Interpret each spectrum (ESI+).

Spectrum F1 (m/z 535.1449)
135.0441 : 164 C8H7O2+; 137.0596 : 23; 149.0599 : 32; 163.0390 : 92 C9H7O3+; 259.0964 : 127 C15H15O4+; 287.0911 : 999 C16H15O5+
Best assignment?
Ion formula C25H27O13+; adduct and structure open. RT 294 s.

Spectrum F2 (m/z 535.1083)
85.0289 : 55 C4H5O2+; 97.0287 : 21; 105.0184 : 35; 109.0285 : 43 C6H5O2+; 127.0388 : 91 C6H7O3+; 145.0497 : 29; 159.0287 : 51 C6H7O5+; 231.0496 : 25; 287.0551 : 999 C15H11O6+; 287.0901 : 106
335.4036 : 25; 481.0851 : 108; 482.0882 : 31; 514.2283 : 50; 514.7246 : 62; 523.2277 : 55; 523.7287 : 71
What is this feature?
C24H23O14+; most likely C24H22O14 as [M+H]+. No structure assigned. RT 300 s.

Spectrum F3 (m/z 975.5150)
85.0289 : 233 C4H5O2+; 109.1010 : 148 C8H13+; 127.0388 : 188 C6H7O3+; 141.0182 : 493 C6H5O4+; 145.0494 : 231 C6H9O4+; 149.1322 : 162 C11H17+; 163.0598 : 333 C6H11O5+; 175.1483 : 144 C13H19+; 177.1634 : 170 C13H21+; 189.1640 : 177 C14H21+
201.1635 : 145 C15H21+; 203.1790 : 229 C15H23+; 205.1578 : 156; 207.1736 : 154 C14H23O+; 215.1793 : 235 C16H23+; 217.1945 : 139 C16H25+; 219.1744 : 144 C15H23O+; 233.1891 : 264 C16H25O+; 409.3471 : 148 C29H45O+; 421.3461 : 896 C30H45O+
439.3571 : 999 C30H47O2+; 457.3681 : 241 C30H49O3+
Best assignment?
C48H79O20+; most likely C48H78O20 as [M+H]+. No structure assigned. RT 304 s.

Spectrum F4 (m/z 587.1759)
85.0290 : 67 C4H5O2+; 109.0285 : 33; 127.0389 : 77 C6H7O3+; 137.0233 : 102 C7H5O3+; 215.0698 : 21; 249.0909 : 27; 261.0920 : 92 C18H13O2+; 277.0855 : 96 C18H13O3+; 289.0852 : 239 C19H13O3+; 290.0934 : 35
293.1193 : 31; 294.0887 : 33; 306.0886 : 57; 309.1119 : 269 C19H17O4+; 321.1120 : 999 C20H17O4+; 339.1224 : 172 C20H19O5+; 351.1185 : 20; 433.9661 : 23
Identity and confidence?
Ion formula C29H31O13+; adduct and structure open. RT 306 s.

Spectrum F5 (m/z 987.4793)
85.0289 : 283 C4H5O2+; 95.0859 : 66 C7H11+; 109.1012 : 77 C8H13+; 129.0545 : 155 C6H9O3+; 141.0184 : 142 C6H5O4+; 147.0652 : 86 C6H11O4+; 149.1323 : 74 C11H17+; 161.1324 : 69 C12H17+; 177.1633 : 84 C13H21+; 189.1639 : 82 C14H21+
201.1635 : 143 C15H21+; 215.1428 : 105 C15H19O+; 219.1749 : 76 C15H23O+; 233.1171 : 66 C14H17O3+; 261.1481 : 133 C16H21O3+; 403.2986 : 75 C29H39O+; 409.2730 : 93 C27H37O3+; 421.3103 : 223 C29H41O2+; 439.3187 : 79; 449.3051 : 559 C30H41O3+
467.3155 : 999 C30H43O4+; 485.3259 : 175 C30H45O5+
Identity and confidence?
C48H75O21+; most likely C48H74O21 as [M+H]+. No structure assigned. RT 306 s.

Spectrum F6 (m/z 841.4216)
85.0289 : 132 C4H5O2+; 91.0394 : 125 C3H7O3+; 109.1013 : 122 C8H13+; 111.0808 : 100 C7H11O+; 127.0392 : 175 C6H7O3+; 141.0183 : 386 C6H5O4+; 145.0489 : 139 C6H9O4+; 149.1327 : 117 C11H17+; 163.0600 : 228 C6H11O5+; 201.1640 : 187 C15H21+
203.1796 : 112 C15H23+; 205.1582 : 101 C14H21O+; 215.1434 : 121 C15H19O+; 219.1737 : 105 C15H23O+; 261.1482 : 183 C16H21O3+; 403.2980 : 163 C29H39O+; 409.2736 : 100 C27H37O3+; 421.3106 : 270 C29H41O2+; 437.3033 : 99 C29H41O3+; 449.3050 : 810 C30H41O3+
467.3156 : 999 C30H43O4+; 485.3280 : 172 C30H45O5+
What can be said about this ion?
C42H65O17+; most likely C42H64O17 as [M+H]+. No structure assigned. RT 311 s.

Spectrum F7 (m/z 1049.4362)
136.0754 : 260 C8H10NO+; 159.0913 : 222 C10H11N2+; 169.0761 : 999 C11H9N2+; 245.0923 : 186 C13H13N2O3+; 342.1452 : 115; 451.1975 : 187; 479.1906 : 187; 505.2095 : 414; 552.2459 : 146; 562.2293 : 216
580.2415 : 212; 590.2253 : 160; 687.2762 : 223; 743.2993 : 136; 744.2964 : 144; 770.3125 : 173; 788.3242 : 150; 857.3549 : 116; 885.3569 : 212; 902.3792 : 497 C46H56N5O14+ (loss of C6H5N5)
928.3969 : 243; 956.3838 : 117
Identity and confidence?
C52H61N10O14+; most likely C52H60N10O14 as [M+H]+. No structure assigned. RT 313 s.

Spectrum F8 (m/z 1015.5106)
85.0289 : 293 C4H5O2+; 111.0442 : 249 C6H7O2+; 127.0391 : 202 C6H7O3+; 129.0547 : 273 C6H9O3+; 141.0184 : 330 C6H5O4+; 163.0601 : 149 C6H11O5+; 171.0653 : 428 C8H11O4+; 173.1323 : 126 C13H17+; 187.0600 : 127 C8H11O5+; 187.1480 : 131 C14H19+
189.0757 : 747 C8H13O5+; 189.1636 : 195 C14H21+; 201.1637 : 129 C15H21+; 203.1791 : 128 C15H23+; 205.0705 : 212 C8H13O6+; 205.1583 : 184 C14H21O+; 379.2996 : 141 C27H39O+; 407.3299 : 251 C29H43O+; 409.3471 : 186 C29H45O+; 419.3310 : 603 C30H43O+
435.3259 : 171 C30H43O2+; 437.3412 : 999 C30H45O2+
What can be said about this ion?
Ion formula C50H79O21+; adduct and structure open. RT 315 s.

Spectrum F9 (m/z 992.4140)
136.0757 : 681 C8H10NO+ tyrosine immonium; 159.0918 : 252 C10H11N2+ tryptophan immonium; 188.0706 : 285 C11H10NO2+; 205.0966 : 237 C11H13N2O2+; 314.1497 : 534 C17H20N3O3+; 316.1299 : 261; 342.1443 : 413; 451.1974 : 533; 477.2136 : 284; 479.1921 : 659
505.2074 : 999; 522.2343 : 297; 552.2433 : 381; 562.2301 : 514; 580.2397 : 717; 590.2256 : 218; 608.2360 : 559; 687.2745 : 462; 743.3104 : 253; 788.3248 : 305
974.4059 : 340 C50H56N9O12+ (loss of H2O); 992.4207 : 209 C50H58N9O13+ precursor
Annotation?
Level 2: Legumenin | C50H57N9O13 | [M+H]+ | CC(C)C1NC(=O)C2NC(=O)C(Cc3ccc(O)cc3)NC(=O)C3CCCN3C(=O)C3CC(Oc4ccc(cc4)CC(NC1=O)C(=O)NC(C(C)O)C(=O)NC(C(=O)O)Cc1cn2c2ccccc12)C(=O)N3. RT 316 s.

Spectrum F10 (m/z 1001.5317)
71.0188 : 30; 82.9063 : 38; 83.0498 : 80 C5H7O+; 85.0290 : 332 C4H5O2+; 97.0287 : 36; 111.0444 : 94 C6H7O2+; 122.9525 : 29; 127.0395 : 60 C6H7O3+; 129.0543 : 39; 141.0184 : 107 C6H5O4+
145.0497 : 56 C6H9O4+; 163.0603 : 57 C6H11O5+; 171.0651 : 938 C8H11O4+; 189.0399 : 29; 189.0757 : 999 C8H13O5+; 189.1635 : 28; 421.3460 : 97 C30H45O+; 439.3574 : 109 C30H47O2+; 590.9350 : 41; 609.4222 : 37
746.1548 : 45; 875.2372 : 34
Identity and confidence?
C50H81O20+; most likely C50H80O20 as [M+H]+. No structure assigned. RT 319 s.

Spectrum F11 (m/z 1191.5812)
85.0290 : 357 C4H5O2+; 95.0858 : 85 C7H11+; 105.0188 : 261 C3H5O4+; 109.1016 : 162 C8H13+; 127.0393 : 213 C6H7O3+; 129.0545 : 104 C6H9O3+; 141.0186 : 101 C6H5O4+; 145.0495 : 153 C6H9O4+; 147.0651 : 105 C6H11O4+; 177.1635 : 122 C13H21+
189.1640 : 142 C14H21+; 201.1640 : 95 C15H21+; 203.1800 : 175 C15H23+; 217.1944 : 221 C16H25+; 219.1740 : 94 C15H23O+; 231.0493 : 187 C9H11O7+; 243.2106 : 101 C18H27+; 249.0601 : 127 C9H13O8+; 405.3514 : 694 C30H45+; 423.3617 : 999 C30H47O+
441.3726 : 143 C30H49O2+; 747.5012 : 90 C43H71O10+
Annotation?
Ion formula C57H91O26+; adduct and structure open. Class: Prenol lipids. RT 321 s.

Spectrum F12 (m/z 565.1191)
85.0289 : 29; 127.0394 : 21; 145.0497 : 22; 187.0615 : 24; 317.0653 : 999 C16H13O7+; 463.0640 : 22; 479.1180 : 235 C22H23O12+ (loss of C3H2O3); 521.1287 : 84 C24H25O13+ (loss of CO2); 547.1033 : 45; 551.9520 : 21
565.1182 : 151 C25H25O15+ precursor
Annotation?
C25H25O15+; most likely C25H24O15 as [M+H]+. No structure assigned. RT 322 s.
Chance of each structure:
- Isorhamnetin 3-(6''-malonylglucoside), COc1cc(-c2oc3cc(O)cc(O)c3c(=O)c2OC2OC(COC(=O)CC(=O)O)C(O)C(O)C2O)ccc1O as [M+H]+: 0.18
- COc1c(-c2ccc(O)c(O)c2)oc2cc(OC3OC(COC(=O)CC(=O)O)C(O)C(O)C3O)cc(O)c2c1=O as [M+H]+: 0.15
- Petunidin 3-(6''-malonylglucoside), COc1cc(-c2[o+]c3cc(O)cc(O)c3cc2OC2OC(COC(=O)CC(=O)O)C(O)C(O)C2O)cc(O)c1O as [M]+: 0.03
- something else: 0.64

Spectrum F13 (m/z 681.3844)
95.0860 : 195 C7H11+; 141.0185 : 389 C6H5O4+; 149.1324 : 162 C11H17+; 159.1168 : 170 C12H15+; 163.1478 : 176 C12H19+; 175.1480 : 225 C13H19+; 177.1642 : 163 C13H21+; 187.1480 : 307 C14H19+; 189.1639 : 161 C14H21+; 199.1488 : 162 C15H19+
201.1637 : 320 C15H21+; 213.1631 : 299 C16H21+; 217.1582 : 264 C15H21O+; 231.1742 : 167 C16H23O+; 233.1535 : 228 C15H21O2+; 405.3141 : 350 C29H41O+; 413.3062 : 339 C27H41O3+; 423.3244 : 209 C29H43O2+; 433.3114 : 347; 439.3221 : 167 C29H43O3+
451.3206 : 999 C30H43O3+; 469.3308 : 631 C30H45O4+
Identity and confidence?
C36H57O12+; most likely C36H56O12 as [M+H]+. No structure assigned. RT 326 s.

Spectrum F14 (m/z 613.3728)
95.0859 : 498 C7H11+; 107.0856 : 563 C8H11+; 109.1014 : 538 C8H13+; 121.1011 : 481 C9H13+; 133.1012 : 370 C10H13+; 141.0185 : 918 C6H5O4+; 147.1168 : 431 C11H15+; 159.1167 : 646 C12H15+; 161.1322 : 626 C12H17+; 163.1480 : 370 C12H19+
173.1322 : 523 C13H17+; 175.1474 : 509 C13H19+; 187.1483 : 461 C14H19+; 189.1635 : 477 C14H21+; 199.1476 : 425 C15H19+; 201.1639 : 858 C15H21+; 203.1431 : 374 C14H19O+; 203.1793 : 929 C15H23+; 215.1788 : 999 C16H23+; 419.3319 : 943 C30H43O+ (loss of C6H10O7)
437.3398 : 762 C30H45O2+ (loss of C6H8O6); 613.3734 : 932 C36H53O8+ precursor
Annotation?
Level 3: related to the [M+H]+ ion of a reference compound, CC(=O)OCC1(C)C(OC(C)=O)CCC2(C)CC3CCC4=C(CC(=O)C5C4(C)CCC(OC(C)=O)C5(C)C)CC3(C)CC21, with +O -H2 (+13.9793 Da). Formula C36H52O8, [M+H]+. Treat the relationship as a lead only. RT 331 s.

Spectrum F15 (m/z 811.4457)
83.0498 : 227 C5H7O+; 85.0289 : 523 C4H5O2+; 95.0859 : 140 C7H11+; 109.1017 : 176 C8H13+; 111.0443 : 354 C6H7O2+; 129.0547 : 298 C6H9O3+; 141.0182 : 476 C6H5O4+; 147.0653 : 169 C6H11O4+; 149.1324 : 163 C11H17+; 159.0288 : 168 C6H7O5+
177.1640 : 174 C13H21+; 189.1637 : 149 C14H21+; 203.1793 : 256 C15H23+; 207.1739 : 132 C14H23O+; 233.1545 : 149 C15H21O2+; 305.0863 : 204 C12H17O9+; 407.3309 : 233 C29H43O+; 413.3044 : 158 C27H41O3+; 435.3257 : 267 C30H43O2+; 441.3370 : 170 C29H45O3+
453.3362 : 999 C30H45O3+; 471.3459 : 512 C30H47O4+
What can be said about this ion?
C42H67O15+; most likely C42H66O15 as [M+H]+. No structure assigned. RT 335 s.

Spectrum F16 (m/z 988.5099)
71.0498 : 329 C4H7O+; 83.0497 : 146 C5H7O+; 85.0289 : 999 C4H5O2+; 111.0442 : 297 C6H7O2+; 127.0389 : 88 C6H7O3+; 129.0546 : 715 C6H9O3+; 141.0180 : 252 C6H5O4+; 145.0497 : 142 C6H9O4+; 147.0650 : 365 C6H11O4+; 159.0285 : 120 C6H7O5+
201.1634 : 84 C15H21+; 205.1587 : 127 C14H21O+; 287.0757 : 108 C12H15O8+; 305.0861 : 126 C12H17O9+; 405.3146 : 289 C29H41O+; 423.3256 : 456 C29H43O2+; 433.3092 : 172 C30H41O2+; 441.3360 : 160 C29H45O3+; 443.3157 : 82 C28H43O4+; 451.3203 : 723 C30H43O3+
469.3311 : 947 C30H45O4+; 487.3411 : 138 C30H47O5+
What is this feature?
C48H78NO20+; most likely C48H74O20 as [M+NH4]+. No structure assigned. Class: Prenol lipids. RT 339 s.

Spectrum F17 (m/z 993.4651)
137.0208 : 21; 299.0733 : 24; 331.0996 : 125 C12H20NaO9+; 349.1076 : 13; 415.1224 : 16; 427.1202 : 56; 445.1315 : 146 C17H26NaO12+; 489.1215 : 65 C18H26NaO14+; 507.1320 : 613 C18H28NaO15+; 993.4652 : 999 C48H74NaO20+ precursor
Best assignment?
C48H74NaO20+; most likely C48H74O20 as [M+Na]+. No structure assigned. RT 341 s.
Chance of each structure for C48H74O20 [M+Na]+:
- CC1OC(OC2C(OC3C(OC4CCC5(C)C(CCC6(C)C5CC=C5C7CC(C)(C(=O)O)CC(=O)C7(C)CCC56C)C4(C)CO)OC(C(=O)O)C(O)C3O)OC(CO)C(O)C2O)C(O)C(O)C1O: 0.06
- CC1OC(OC2C(O)C(C(=O)O)OC(OC3CCC4(C)C(CCC5(C)C4CC=C4C6CC(C)(C)CCC6(C(=O)O)C(O)CC45C)C3(C)C=O)C2OC2OC(CO)C(O)C(O)C2O)C(O)C(O)C1O: 0.05
- CC1OC(OC2C(OC3C(OC4CCC5(C)C(CCC6(C)C5CC=C5C7CC(C)(CO)C(O)CC78CC(OC8=O)C56C)C4(C)C)OC(C(=O)O)C(O)C3O)OC(CO)C(O)C2O)C(O)C(O)C1O: 0.04
- something else: 0.85

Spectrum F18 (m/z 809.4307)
71.0498 : 120 C4H7O+; 85.0289 : 614 C4H5O2+; 111.0442 : 123 C6H7O2+; 129.0546 : 350 C6H9O3+; 141.0183 : 250 C6H5O4+; 147.0653 : 232 C6H11O4+; 159.0286 : 245 C6H7O5+; 173.1325 : 121 C13H17+; 177.1635 : 101 C13H21+; 203.1792 : 105 C15H23+
205.1588 : 139 C14H21O+; 233.1535 : 110 C15H21O2+; 287.0755 : 96 C12H15O8+; 305.0852 : 167; 405.3134 : 237; 423.3253 : 401 C29H43O2+; 433.3107 : 193 C30H41O2+; 441.3340 : 159; 443.3154 : 95 C28H43O4+; 451.3201 : 688 C30H43O3+
469.3307 : 999 C30H45O4+; 487.3433 : 129 C30H47O5+
What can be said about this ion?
C42H65O15+; most likely C42H64O15 as [M+H]+. No structure assigned. RT 341 s.

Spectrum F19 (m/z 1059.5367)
83.0496 : 176 C5H7O+; 85.0289 : 353 C4H5O2+; 97.0288 : 20; 111.0443 : 243 C6H7O2+; 127.0390 : 131 C6H7O3+; 129.0546 : 78 C6H9O3+; 141.0183 : 37; 145.0492 : 30; 149.1325 : 27; 163.0601 : 26
171.0650 : 999 C8H11O4+; 231.0861 : 474 C10H15O6+; 419.3305 : 41 C30H43O+; 437.3395 : 57; 455.3493 : 33
What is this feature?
Ion formula C52H83O22+; adduct and structure open. RT 343 s.

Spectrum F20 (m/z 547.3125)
72.0815 : 80 C4H10N+; 84.0812 : 93 C5H10N+; 86.0969 : 999 C5H12N+; 114.0917 : 211 C6H12NO+; 142.0863 : 119 C7H12NO2+; 182.0813 : 60 C9H12NO3+; 197.1641 : 101 C11H21N2O+; 225.1594 : 189 C12H21N2O2+; 231.1016 : 51 C14H15O3+; 248.1279 : 545 C14H18NO3+
253.1546 : 410 C13H21N2O3+; 265.1545 : 225 C14H21N2O3+; 293.1491 : 119 C15H21N2O4+; 295.1651 : 220 C15H23N2O4+; 338.2443 : 71 C18H32N3O3+; 361.2116 : 246 C20H29N2O4+ (loss of C8H14N2O3); 366.2388 : 66 C19H32N3O4+ (loss of C9H11NO3); 378.2384 : 144 C20H32N3O4+ (loss of C8H11NO3); 389.2068 : 68 C21H29N2O5+ (loss of C7H14N2O2); 406.2331 : 526 C21H32N3O5+ (loss of C7H11NO2)
434.2288 : 122 C22H32N3O6+ (loss of C6H11NO); 547.3113 : 269 C28H43N4O7+ precursor
What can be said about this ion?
C28H43N4O7+; most likely C28H42N4O7 as [M+H]+. No structure assigned. RT 343 s.
Chance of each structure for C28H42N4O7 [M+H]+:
- CC(=O)NC(C(=O)NC1C(=O)NC(CC(C)C)C(=O)NC(C(=O)O)Cc2ccc(cc2)OC1C(C)C)C(C)C (in silico): 0.11
- something else: 0.89

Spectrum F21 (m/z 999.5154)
71.0498 : 76 C4H7O+; 83.0498 : 57 C5H7O+; 85.0288 : 86 C4H5O2+; 109.9305 : 44; 111.0443 : 270 C6H7O2+; 113.0597 : 99 C6H9O2+; 127.0395 : 59 C6H7O3+; 129.0544 : 401 C6H9O3+; 141.0183 : 84 C6H5O4+; 145.0492 : 52 C6H9O4+
149.1319 : 51 C11H17+; 171.0647 : 264 C8H11O4+; 189.0755 : 999 C8H13O5+; 289.9267 : 46; 391.3352 : 67 C29H43+; 407.3319 : 99 C29H43O+; 409.3448 : 68 C29H45O+; 419.3282 : 231; 437.3413 : 314 C30H45O2+; 670.6014 : 60
What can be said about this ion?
Ion formula C50H79O20+; adduct and structure open. RT 344 s.

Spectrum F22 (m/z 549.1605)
135.0440 : 238 C8H7O2+; 151.0755 : 23; 163.0388 : 120 C9H7O3+; 163.0752 : 39; 273.1118 : 167 C16H17O4+; 283.0966 : 23; 301.1068 : 999 C17H17O5+
Which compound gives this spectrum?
C26H29O13+; most likely C26H28O13 as [M+H]+. No structure assigned. RT 350 s.

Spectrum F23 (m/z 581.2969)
63.0594 : 30; 70.0657 : 93 C4H8N+; 72.0815 : 181 C4H10N+; 86.0969 : 999 C5H12N+; 106.9613 : 39; 136.0756 : 102 C8H10NO+; 178.0859 : 221 C10H12NO2+; 183.1491 : 76 C10H19N2O+; 194.1168 : 41; 206.0816 : 63 C11H12NO3+
211.1442 : 566 C11H19N2O2+; 263.1386 : 154 C14H19N2O3+; 319.1660 : 201 C17H23N2O4+; 371.1967 : 51 C21H27N2O4+; 376.2249 : 43; 403.2067 : 41; 416.2196 : 200 C22H30N3O5+ (loss of C9H11NO2); 581.2976 : 71 C31H41N4O7+ precursor
Annotation?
C31H41N4O7+; most likely C31H40N4O7 as [M+H]+. No structure assigned. RT 351 s.

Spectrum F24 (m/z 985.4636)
71.0497 : 100 C4H7O+; 85.0289 : 325 C4H5O2+; 109.1013 : 100 C8H13+; 111.0444 : 79 C6H7O2+; 129.0547 : 188 C6H9O3+; 141.0180 : 253 C6H5O4+; 147.0652 : 98 C6H11O4+; 149.1326 : 83 C11H17+; 159.0288 : 79 C6H7O5+; 163.0601 : 93 C6H11O5+
177.1641 : 71 C13H21+; 189.1635 : 85 C14H21+; 201.1634 : 89 C15H21+; 289.1429 : 154 C17H21O4+; 303.1579 : 72 C18H23O4+; 315.1590 : 74 C19H23O4+; 421.3100 : 79 C29H41O2+; 425.2682 : 198 C27H37O4+; 453.3006 : 172 C29H41O4+; 465.2997 : 990 C30H41O4+
483.3105 : 999 C30H43O5+; 501.3222 : 122 C30H45O6+
What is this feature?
C48H73O21+; most likely C48H72O21 as [M+H]+. No structure assigned. Class: Prenol lipids. RT 356 s.

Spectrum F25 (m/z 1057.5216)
83.0497 : 143 C5H7O+; 85.0289 : 335 C4H5O2+; 111.0443 : 168 C6H7O2+; 127.0391 : 77 C6H7O3+; 129.0546 : 88 C6H9O3+; 141.0184 : 62 C6H5O4+; 163.0603 : 27; 171.0651 : 999 C8H11O4+; 201.1641 : 24; 217.1585 : 24
231.0862 : 189 C10H15O6+; 405.3144 : 25; 407.3307 : 24; 417.3152 : 48 C30H41O+; 423.3263 : 31; 435.3253 : 160 C30H43O2+; 453.3355 : 106 C30H45O3+; 747.6284 : 22
Which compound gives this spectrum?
Ion formula C52H81O22+; adduct and structure open. RT 358 s.

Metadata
Study organism: Viridiplantae
Acquired on: Orbitrap Fusion
Setting: botanical garden, adult live plants
Material: stem
Project: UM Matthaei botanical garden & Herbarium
Keywords: Plant peptides
